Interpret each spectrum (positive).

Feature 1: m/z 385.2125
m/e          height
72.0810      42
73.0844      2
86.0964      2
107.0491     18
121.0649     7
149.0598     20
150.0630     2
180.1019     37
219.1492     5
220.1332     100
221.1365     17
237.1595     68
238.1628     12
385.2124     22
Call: The ion is C22H29N2O4+. tR 2.9 min.
Peak assignments: 385.2124: precursor | 237.1595: C13H21N2O2+ | 220.1332: C13H18NO2+ | 219.1492: C13H19N2O+ | 180.1019: C10H14NO2+ | 149.0598: C9H9O2+ | 121.0649: C8H9O+ | 107.0491: C7H7O+ | 72.0810: C4H10N+

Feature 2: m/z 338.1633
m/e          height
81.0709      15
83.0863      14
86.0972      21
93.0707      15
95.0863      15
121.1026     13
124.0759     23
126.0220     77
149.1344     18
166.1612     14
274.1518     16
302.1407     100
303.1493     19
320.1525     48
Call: C14H28NO6S+; most likely C14H27NO6S as [M+H]+. No structure assigned. tR 3.1 min.
Peak assignments: 320.1525: C14H26NO5S+ | 302.1407: C14H24NO4S+ | 126.0220: C2H8NO3S+ | 124.0759: C7H10NO+ | 95.0863: C7H11+ | 93.0707: C7H9+ | 86.0972: C5H12N+ | 83.0863: C6H11+ | 81.0709: C6H9+
Chance of each structure for C14H27NO6S [M+H]+: O=C(O)CCCCCCCCCCC(=O)NCCS(=O)(=O)O (in silico) (18%) | something else (82%)

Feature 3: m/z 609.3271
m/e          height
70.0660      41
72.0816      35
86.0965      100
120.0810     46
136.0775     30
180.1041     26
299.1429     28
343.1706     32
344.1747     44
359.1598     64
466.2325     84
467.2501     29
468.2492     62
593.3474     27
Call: C33H45N4O7+; most likely C33H44N4O7 as [M+H]+. No structure assigned. Likely class: Tetrapyrroles and derivatives. tR 3.1 min.
Peak assignments: 468.2492: C26H34N3O5+ | 467.2501: C22H35N4O7+ | 466.2325: C26H32N3O5+ | 359.1598: C19H23N2O5+ | 344.1747: C22H22N3O+ | 343.1706: C24H23O2+ | 299.1429: C22H19O+ | 120.0810: C8H10N+ | 86.0965: C5H12N+ | 72.0816: C4H10N+ | 70.0660: C4H8N+

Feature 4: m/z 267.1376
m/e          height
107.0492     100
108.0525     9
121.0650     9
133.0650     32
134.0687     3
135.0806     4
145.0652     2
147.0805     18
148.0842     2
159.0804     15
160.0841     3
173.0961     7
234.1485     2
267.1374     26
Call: The ion is C18H19O2+. tR 3.2 min.
Peak assignments: 267.1374: precursor | 173.0961: C12H13O+ | 159.0804: C11H11O+ | 147.0805: C10H11O+ | 135.0806: C9H11O+ | 133.0650: C9H9O+ | 121.0650: C8H9O+ | 107.0492: C7H7O+

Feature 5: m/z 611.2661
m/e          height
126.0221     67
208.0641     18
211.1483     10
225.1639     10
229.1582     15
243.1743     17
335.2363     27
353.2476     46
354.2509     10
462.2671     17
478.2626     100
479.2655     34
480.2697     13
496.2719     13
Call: C26H47N2O10S2+; most likely C26H43NO10S2 as [M+NH4]+. No structure assigned. Likely class: Steroids and steroid derivatives. tR 3.4 min.
Peak assignments: 478.2626: C22H40NO10+ | 243.1743: C17H23O+ | 229.1582: C16H21O+ | 225.1639: C17H21+ | 211.1483: C16H19+ | 208.0641: C7H14NO4S+ | 126.0221: C2H8NO3S+
Chance of each structure for C26H43NO10S2 [M+NH4]+: Taurocholenate sulfate, CC(C=CC(=O)NCCS(=O)(=O)O)C1CCC2C3C(O)CC4CC(OS(=O)(=O)O)CCC4(C)C3CC(O)C12C (10%) | CC(CCC(=O)NCCS(=O)(=O)O)C1CCC2C3C(OS(=O)(=O)O)CC4CC(=O)CCC4(C)C3CC(O)C12C (in silico) (7%) | CC(CCC(=O)NCCS(=O)(=O)O)C1CCC2C3C(O)CC4CC(=O)CCC4(C)C3CC(OS(=O)(=O)O)C12C (in silico) (4%) | something else (79%)

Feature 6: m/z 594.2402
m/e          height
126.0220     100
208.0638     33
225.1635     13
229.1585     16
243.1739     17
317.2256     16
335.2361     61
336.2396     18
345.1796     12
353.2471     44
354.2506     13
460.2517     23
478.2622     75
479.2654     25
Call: C26H44NO10S2+; most likely C26H43NO10S2 as [M+H]+. No structure assigned. Likely class: Steroids and steroid derivatives. tR 3.4 min.
Peak assignments: 478.2622: C22H40NO10+ | 460.2517: C22H38NO9+ | 353.2471: C24H33O2+ | 335.2361: C24H31O+ | 317.2256: C24H29+ | 243.1739: C17H23O+ | 229.1585: C16H21O+ | 225.1635: C17H21+ | 208.0638: C7H14NO4S+ | 126.0220: C2H8NO3S+
Chance of each structure for C26H43NO10S2 [M+H]+: CC(CCC(=O)NCCS(=O)(=O)O)C1CCC2C3C(OS(=O)(=O)O)CC4CC(=O)CCC4(C)C3CC(O)C12C (in silico) (8%) | CC(CCC(=O)NCCS(=O)(=O)O)C1CCC2C3C(O)C=C4CC(OS(=O)(=O)O)CCC4(C)C3CC(O)C12C (7%) | CC(CCC(=O)NCCS(=O)(=O)O)C1CCC2C3C(O)CC4CC(=O)CCC4(C)C3CC(OS(=O)(=O)O)C12C (in silico) (6%) | something else (79%)

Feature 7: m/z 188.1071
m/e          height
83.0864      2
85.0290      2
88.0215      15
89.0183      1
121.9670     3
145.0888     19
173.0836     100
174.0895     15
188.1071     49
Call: The ion is C12H14NO+. tR 3.4 min.
Peak assignments: 188.1071: precursor | 173.0836: C11H11NO+• | 145.0888: C10H11N+•

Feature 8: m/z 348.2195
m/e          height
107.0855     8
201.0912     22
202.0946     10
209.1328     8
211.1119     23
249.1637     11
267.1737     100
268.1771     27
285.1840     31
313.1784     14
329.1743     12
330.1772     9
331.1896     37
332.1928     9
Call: C20H30NO4+; most likely C20H26O4 as [M+NH4]+. No structure assigned. tR 3.5 min.
Peak assignments: 331.1896: C20H27O4+ | 313.1784: C20H25O3+ | 285.1840: C19H25O2+ | 267.1737: C19H23O+ | 249.1637: C19H21+ | 201.0912: C13H13O2+ | 107.0855: C8H11+
Chance of each structure for C20H26O4 [M+NH4]+: 15-Hydroxy-7-oxodehydroabietic acid, CC(C)(O)c1ccc2c(c1)C(=O)CC1C(C)(C(=O)O)CCCC21C (12%) | C=C1C(=O)C23CCC4C(C)(C(=O)O)CCCC4(C)C2=CCC1(O)C3 (5%) | C=C1C(=O)C23CCC4C5(C)CCCC4(OC5=O)C2(C)CCC1(O)C3 (4%) | something else (79%)

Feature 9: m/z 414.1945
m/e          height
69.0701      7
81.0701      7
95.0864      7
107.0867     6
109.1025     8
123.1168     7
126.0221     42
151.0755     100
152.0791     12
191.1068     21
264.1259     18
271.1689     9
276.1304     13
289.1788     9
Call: C20H32NO6S+; most likely C20H31NO6S as [M+H]+. No structure assigned. Likely class: Benzopyrans. tR 3.5 min.
Peak assignments: 289.1788: C18H25O3+ | 271.1689: C18H23O2+ | 264.1259: C11H22NO4S+ | 191.1068: C12H15O2+ | 151.0755: C9H11O2+ | 126.0221: C2H8NO3S+ | 123.1168: C9H15+ | 95.0864: C7H11+ | 81.0701: C6H9+ | 69.0701: C5H9+
Chance of each structure for C20H31NO6S [M+H]+: Cc1c(O)cc2c(c1C)OC(C)(CCCC(C)C(=O)NCCS(=O)(=O)O)CC2 (in silico) (19%) | something else (81%)

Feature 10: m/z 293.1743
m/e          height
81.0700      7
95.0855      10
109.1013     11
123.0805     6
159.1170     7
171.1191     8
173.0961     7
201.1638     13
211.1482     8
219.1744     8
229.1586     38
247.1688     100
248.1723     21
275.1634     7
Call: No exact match. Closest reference: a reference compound, CC(C(=O)O)=C1CCC2(C)CCC(O)C(C)C2C1=O ([M+H]+ 267.1591), shifted by +26.0157 (+C2H2). (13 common, 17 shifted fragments) Likely C17H24O4, observed as [M+H]+. Reads as C2H2 more (two carbons and a double bond). The formula is firmer than the structure. tR 3.5 min.
Peak assignments: 275.1634: C17H23O3+ | 247.1688: C16H23O2+ | 229.1586: C16H21O+ | 219.1744: C15H23O+ | 211.1482: C16H19+ | 201.1638: C15H21+ | 173.0961: C12H13O+ | 159.1170: C12H15+ | 123.0805: C8H11O+ | 109.1013: C8H13+ | 95.0855: C7H11+ | 81.0700: C6H9+

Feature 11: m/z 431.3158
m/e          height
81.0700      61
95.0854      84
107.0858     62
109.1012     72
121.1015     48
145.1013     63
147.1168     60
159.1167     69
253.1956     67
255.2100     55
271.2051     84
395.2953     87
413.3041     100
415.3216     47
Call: Level 3: related to the [M+H-2H2O]+ ion of Muricholic acid, CC(CCC(=O)O)C1CCC2C3C(O)C(O)C4CC(O)CCC4(C)C3CCC12C, with +C3H6O (+58.0419 Da). (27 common, 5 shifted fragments) That gives C27H43O4+. The scaffold is a hypothesis. tR 3.6 min.
Peak assignments: 413.3041: C27H41O3+ | 395.2953: C27H39O2+ | 271.2051: C19H27O+ | 255.2100: C19H27+ | 159.1167: C12H15+ | 147.1168: C11H15+ | 145.1013: C11H13+ | 121.1015: C9H13+ | 109.1012: C8H13+ | 107.0858: C8H11+ | 95.0854: C7H11+ | 81.0700: C6H9+

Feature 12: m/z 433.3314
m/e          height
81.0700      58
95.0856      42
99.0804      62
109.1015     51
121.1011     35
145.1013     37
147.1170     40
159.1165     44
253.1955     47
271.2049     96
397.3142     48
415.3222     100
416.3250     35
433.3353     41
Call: Formula only (level 4): ion C27H45O4+; adduct uncertain. tR 3.8 min.
Peak assignments: 433.3353: precursor | 415.3222: C27H43O3+ | 271.2049: C19H27O+ | 159.1165: C12H15+ | 147.1170: C11H15+ | 145.1013: C11H13+ | 121.1011: C9H13+ | 109.1015: C8H13+ | 99.0804: C6H11O+ | 95.0856: C7H11+ | 81.0700: C6H9+

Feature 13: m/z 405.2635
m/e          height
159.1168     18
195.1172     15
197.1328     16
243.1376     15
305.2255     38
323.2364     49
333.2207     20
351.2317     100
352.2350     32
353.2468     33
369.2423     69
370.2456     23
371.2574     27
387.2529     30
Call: C24H36O5, [M+H]+: 3a-7,12-diketo-cholanic-acid or an isomer (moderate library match). CC(CCC(=O)O)C1CCC2C3C(=O)CC4CC(O)CCC4(C)C3CC(=O)C12C. Class: Steroids and steroid derivatives. tR 3.9 min.
Peak assignments: 387.2529: C24H35O4+ | 369.2423: C24H33O3+ | 351.2317: C24H31O2+ | 323.2364: C23H31O+ | 305.2255: C23H29+ | 243.1376: C16H19O2+ | 197.1328: C15H17+ | 195.1172: C15H15+ | 159.1168: C12H15+

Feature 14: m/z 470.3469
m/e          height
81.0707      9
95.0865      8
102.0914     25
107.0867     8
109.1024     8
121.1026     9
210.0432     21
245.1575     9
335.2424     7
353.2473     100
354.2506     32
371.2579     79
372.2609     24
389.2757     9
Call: The ion is C26H48NO6+. Another ion of the same compound would help confirm this. tR 3.9 min.
Peak assignments: 371.2579: C24H35O3+ | 353.2473: C24H33O2+ | 335.2424: C17H35O6+ | 102.0914: C5H12NO+ | 95.0865: C7H11+ | 81.0707: C6H9+

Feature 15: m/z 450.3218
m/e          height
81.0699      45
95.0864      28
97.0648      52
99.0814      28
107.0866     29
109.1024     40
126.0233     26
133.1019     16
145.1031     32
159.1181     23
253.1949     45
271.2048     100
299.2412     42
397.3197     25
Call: The ion is C26H44NO5+. tR 3.9 min.
Peak assignments: 271.2048: C19H27O+ | 133.1019: C10H13+ | 107.0866: C8H11+ | 99.0814: C6H11O+ | 97.0648: C6H9O+ | 95.0864: C7H11+ | 81.0699: C6H9+

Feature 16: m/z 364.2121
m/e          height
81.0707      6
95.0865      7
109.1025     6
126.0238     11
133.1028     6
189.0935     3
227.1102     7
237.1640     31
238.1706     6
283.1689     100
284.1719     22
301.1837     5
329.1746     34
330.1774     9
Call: C20H30NO5+; most likely C20H26O5 as [M+NH4]+. No structure assigned. Likely class: Prenol lipids. tR 3.9 min.
Peak assignments: 329.1746: C20H25O4+ | 283.1689: C19H23O2+ | 237.1640: C18H21+ | 95.0865: C7H11+ | 81.0707: C6H9+
Chance of each structure for C20H26O5 [M+NH4]+: CC(C(=O)O)c1ccc2c(c1)C(O)CC1C(C)(C(=O)O)CCCC21C (in silico) (8%) | CC(CO)c1ccc2c(c1)C(=O)CC1C(C)(C(=O)O)CCC(O)C21C (5%) | something else (87%)

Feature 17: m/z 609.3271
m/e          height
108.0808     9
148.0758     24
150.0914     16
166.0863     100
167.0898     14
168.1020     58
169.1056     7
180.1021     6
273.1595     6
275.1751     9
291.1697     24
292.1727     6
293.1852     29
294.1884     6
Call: The ion is C33H45N4O7+. Likely class: Tetrapyrroles and derivatives. tR 3.9 min.
Peak assignments: 293.1852: C16H25N2O3+ | 291.1697: C16H23N2O3+ | 275.1751: C16H23N2O2+ | 273.1595: C16H21N2O2+ | 180.1021: C10H14NO2+ | 168.1020: C9H14NO2+ | 166.0863: C9H12NO2+ | 150.0914: C9H12NO+ | 148.0758: C9H10NO+ | 108.0808: C7H10N+

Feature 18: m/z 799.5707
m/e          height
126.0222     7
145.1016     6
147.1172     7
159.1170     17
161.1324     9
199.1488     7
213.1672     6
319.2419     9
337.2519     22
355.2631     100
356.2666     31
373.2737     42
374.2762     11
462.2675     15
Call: The ion is C48H79O9+. Another ion of the same compound would help confirm this. tR 4.0 min.
Peak assignments: 373.2737: C24H37O3+ | 355.2631: C24H35O2+ | 337.2519: C24H33O+ | 319.2419: C24H31+ | 199.1488: C15H19+ | 161.1324: C12H17+ | 159.1170: C12H15+ | 147.1172: C11H15+ | 145.1016: C11H13+

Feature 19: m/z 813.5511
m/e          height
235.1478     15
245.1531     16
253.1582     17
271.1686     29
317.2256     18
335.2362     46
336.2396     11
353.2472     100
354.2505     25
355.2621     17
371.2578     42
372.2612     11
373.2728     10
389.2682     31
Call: The ion is C48H77O10+. Likely class: Steroids and steroid derivatives. tR 4.1 min.
Peak assignments: 389.2682: C24H37O4+ | 373.2728: C24H37O3+ | 371.2578: C24H35O3+ | 355.2621: C24H35O2+ | 353.2472: C24H33O2+ | 335.2362: C24H31O+ | 317.2256: C24H29+ | 271.1686: C18H23O2+ | 253.1582: C18H21O+ | 245.1531: C16H21O2+ | 235.1478: C18H19+

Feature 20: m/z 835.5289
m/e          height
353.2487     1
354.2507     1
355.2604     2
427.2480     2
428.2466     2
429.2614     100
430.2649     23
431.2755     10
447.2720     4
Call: The ion is C48H76NaO10+. Likely class: Steroids and steroid derivatives. tR 4.1 min.

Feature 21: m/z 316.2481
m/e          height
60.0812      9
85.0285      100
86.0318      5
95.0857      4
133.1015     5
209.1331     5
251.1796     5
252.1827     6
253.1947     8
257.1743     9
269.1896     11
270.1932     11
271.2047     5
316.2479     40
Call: [M+H]+ of CAR 10:0, C17H33NO4 (rule-based lipid annotation). tR 4.1 min.
Peak assignments: 316.2479: precursor | 257.1743: C14H25O4+ | 133.1015: C10H13+ | 95.0857: C7H11+ | 85.0285: C4H5O2+ | 60.0812: C3H10N+

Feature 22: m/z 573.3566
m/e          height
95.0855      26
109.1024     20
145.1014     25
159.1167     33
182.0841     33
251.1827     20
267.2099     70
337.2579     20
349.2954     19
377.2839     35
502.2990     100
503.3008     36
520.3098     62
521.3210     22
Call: C29H53N2O7S+; most likely C29H49NO7S as [M+NH4]+. No structure assigned. Likely class: Steroids and steroid derivatives. tR 4.2 min.
Peak assignments: 520.3098: C29H46NO5S+ | 502.2990: C29H44NO4S+ | 349.2954: C19H41O5+ | 267.2099: C20H27+ | 251.1827: C16H27S+ | 182.0841: C6H16NO3S+ | 159.1167: C12H15+ | 145.1014: C11H13+ | 95.0855: C7H11+

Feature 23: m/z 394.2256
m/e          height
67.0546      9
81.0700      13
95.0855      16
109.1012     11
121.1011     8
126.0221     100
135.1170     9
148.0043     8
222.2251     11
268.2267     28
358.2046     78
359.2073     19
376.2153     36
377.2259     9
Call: C18H36NO6S+; most likely C18H35NO6S as [M+H]+. No structure assigned. Likely class: Fatty Acyls. tR 4.2 min.
Peak assignments: 376.2153: C18H34NO5S+ | 358.2046: C18H32NO4S+ | 268.2267: C16H30NO2+ | 135.1170: C10H15+ | 126.0221: C2H8NO3S+ | 121.1011: C9H13+ | 109.1012: C8H13+ | 95.0855: C7H11+ | 81.0700: C6H9+ | 67.0546: C5H7+
Chance of each structure for C18H35NO6S [M+H]+: O=C(O)CCCCCCCCCCCCCCC(=O)NCCS(=O)(=O)O (in silico) (19%) | something else (81%)

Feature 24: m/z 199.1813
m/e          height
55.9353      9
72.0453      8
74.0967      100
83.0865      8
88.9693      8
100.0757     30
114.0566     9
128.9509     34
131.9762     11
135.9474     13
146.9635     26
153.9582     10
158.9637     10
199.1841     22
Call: C11H23N2O+; most likely C11H22N2O as [M+H]+. No structure assigned. Likely class: Organic carbonic acids and derivatives. tR 4.3 min.
Peak assignments: 100.0757: C5H10NO+ | 83.0865: C6H11+ | 74.0967: C4H12N+ | 72.0453: C3H6NO+
Chance of each structure for C11H22N2O [M+H]+: 3-cyclohexyl-1,1-diethylurea, CCN(CC)C(=O)NC1CCCCC1 (45%) | something else (55%)

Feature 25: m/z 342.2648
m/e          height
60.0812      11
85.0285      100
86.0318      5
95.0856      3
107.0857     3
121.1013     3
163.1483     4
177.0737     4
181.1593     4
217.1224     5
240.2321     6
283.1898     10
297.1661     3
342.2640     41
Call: Level 3: CAR 12:1 | C19H35NO4 | [M+H]+. tR 4.4 min.
Peak assignments: 342.2640: precursor | 283.1898: C16H27O4+ | 240.2321: C15H30NO+ | 163.1483: C12H19+ | 85.0285: C4H5O2+ | 60.0812: C3H10N+

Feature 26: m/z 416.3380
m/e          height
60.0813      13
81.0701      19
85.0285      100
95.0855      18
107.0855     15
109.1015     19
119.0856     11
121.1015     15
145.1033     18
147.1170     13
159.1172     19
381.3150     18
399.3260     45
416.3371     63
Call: [M+H]+ of CAR 16:0;O, C23H45NO5 (rule-based lipid annotation). Only the carbons, unsaturation and extra oxygens of the chain are known. tR 4.4 min.
Peak assignments: 416.3371: precursor | 159.1172: C12H15+ | 147.1170: C11H15+ | 121.1015: C9H13+ | 119.0856: C9H11+ | 109.1015: C8H13+ | 107.0855: C8H11+ | 95.0855: C7H11+ | 85.0285: C4H5O2+ | 81.0701: C6H9+ | 60.0813: C3H10N+

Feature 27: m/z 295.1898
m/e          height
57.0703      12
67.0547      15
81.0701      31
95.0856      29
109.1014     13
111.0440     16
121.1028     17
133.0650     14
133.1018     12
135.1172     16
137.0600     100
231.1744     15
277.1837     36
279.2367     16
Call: The ion is C17H27O4+. tR 4.5 min.
Peak assignments: 231.1744: C16H23O+ | 137.0600: C8H9O2+ | 135.1172: C10H15+ | 133.1018: C10H13+ | 133.0650: C9H9O+ | 111.0440: C6H7O2+ | 109.1014: C8H13+ | 95.0856: C7H11+ | 81.0701: C6H9+ | 67.0547: C5H7+ | 57.0703: C4H9+

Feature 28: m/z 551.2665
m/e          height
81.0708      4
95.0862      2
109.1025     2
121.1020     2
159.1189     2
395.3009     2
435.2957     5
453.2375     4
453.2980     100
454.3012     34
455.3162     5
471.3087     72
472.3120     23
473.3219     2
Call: C27H44NaO8S+; most likely C27H44O8S as [M+Na]+. No structure assigned. Likely class: Steroids and steroid derivatives. tR 4.5 min.
Peak assignments: 471.3087: C27H44NaO5+ | 455.3162: C27H44NaO4+ | 453.2980: C27H42NaO4+ | 81.0708: C6H9+

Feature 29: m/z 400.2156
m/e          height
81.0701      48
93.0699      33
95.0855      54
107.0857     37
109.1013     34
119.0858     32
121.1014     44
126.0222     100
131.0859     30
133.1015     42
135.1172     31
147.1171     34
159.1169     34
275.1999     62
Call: C20H34NO5S+ fits the precursor and fragments; [M+H]+ of C20H33NO5S. Structure not assigned. tR 4.5 min.
Peak assignments: 275.1999: C18H27O2+ | 159.1169: C12H15+ | 147.1171: C11H15+ | 135.1172: C10H15+ | 133.1015: C10H13+ | 131.0859: C10H11+ | 126.0222: C2H8NO3S+ | 121.1014: C9H13+ | 119.0858: C9H11+ | 109.1013: C8H13+ | 107.0857: C8H11+ | 95.0855: C7H11+ | 93.0699: C7H9+ | 81.0701: C6H9+

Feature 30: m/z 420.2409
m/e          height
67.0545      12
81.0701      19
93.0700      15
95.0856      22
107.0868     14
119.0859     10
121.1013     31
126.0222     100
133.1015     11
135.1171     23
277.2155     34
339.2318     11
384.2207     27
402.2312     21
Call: C20H38NO6S+; most likely C20H37NO6S as [M+H]+. No structure assigned. tR 4.5 min.
Peak assignments: 402.2312: C20H36NO5S+ | 384.2207: C20H34NO4S+ | 277.2155: C18H29O2+ | 135.1171: C10H15+ | 133.1015: C10H13+ | 126.0222: C2H8NO3S+ | 121.1013: C9H13+ | 119.0859: C9H11+ | 95.0856: C7H11+ | 93.0700: C7H9+ | 81.0701: C6H9+ | 67.0545: C5H7+

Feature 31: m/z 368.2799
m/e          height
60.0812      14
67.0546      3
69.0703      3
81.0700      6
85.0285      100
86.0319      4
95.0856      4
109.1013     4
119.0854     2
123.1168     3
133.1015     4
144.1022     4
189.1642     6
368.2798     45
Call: The ion is C21H38NO4+. Likely class: Fatty Acyls. tR 4.6 min.
Peak assignments: 368.2798: precursor | 189.1642: C14H21+ | 144.1022: C7H14NO2+ | 109.1013: C8H13+ | 95.0856: C7H11+ | 85.0285: C4H5O2+ | 81.0700: C6H9+ | 60.0812: C3H10N+

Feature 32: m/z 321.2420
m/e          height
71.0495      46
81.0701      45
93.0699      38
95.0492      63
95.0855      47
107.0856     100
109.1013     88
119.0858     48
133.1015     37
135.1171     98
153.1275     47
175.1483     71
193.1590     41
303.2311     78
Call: Level 3: related to the [M+H-H2O]+ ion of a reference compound, CC(C=O)=CCCC(C)C1CCC(C)C12CC=C(C)C(O)C2, with +H2O2 (+34.0055 Da). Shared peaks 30, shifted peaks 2. That gives C20H33O3+. The scaffold is a hypothesis. tR 4.8 min.
Peak assignments: 303.2311: C20H31O2+ | 175.1483: C13H19+ | 135.1171: C10H15+ | 133.1015: C10H13+ | 119.0858: C9H11+ | 109.1013: C8H13+ | 107.0856: C8H11+ | 95.0855: C7H11+ | 93.0699: C7H9+ | 81.0701: C6H9+ | 71.0495: C4H7O+

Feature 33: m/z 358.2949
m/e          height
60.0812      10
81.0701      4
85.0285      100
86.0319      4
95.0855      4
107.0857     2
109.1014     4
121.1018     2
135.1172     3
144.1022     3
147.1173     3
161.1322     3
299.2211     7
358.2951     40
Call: Fragments are those of a acylcarnitine. Mass fits CAR 13:0, C20H39NO4, as [M+H]+. tR 4.9 min.
Peak assignments: 358.2951: precursor | 299.2211: C17H31O4+ | 95.0855: C7H11+ | 85.0285: C4H5O2+ | 81.0701: C6H9+ | 60.0812: C3H10N+

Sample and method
Species: Mus musculus
Mass spectrometer: Q-Exactive
Preparation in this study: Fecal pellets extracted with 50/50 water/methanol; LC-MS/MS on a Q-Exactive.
Material: feces
Latitude and longitude as deposited: 32.84 N, 117.26 W
Cage: 2
Treatment: intermittent hypoxia (IHH)
Time: collection 2
Medium: high-fat diet
Setting: In chamber
Extract: 50/50 water/methanol
Genotype: LDLR knockout
Dose: 8 weeks
Title: Mouse Fecal Metabolites
MassIVE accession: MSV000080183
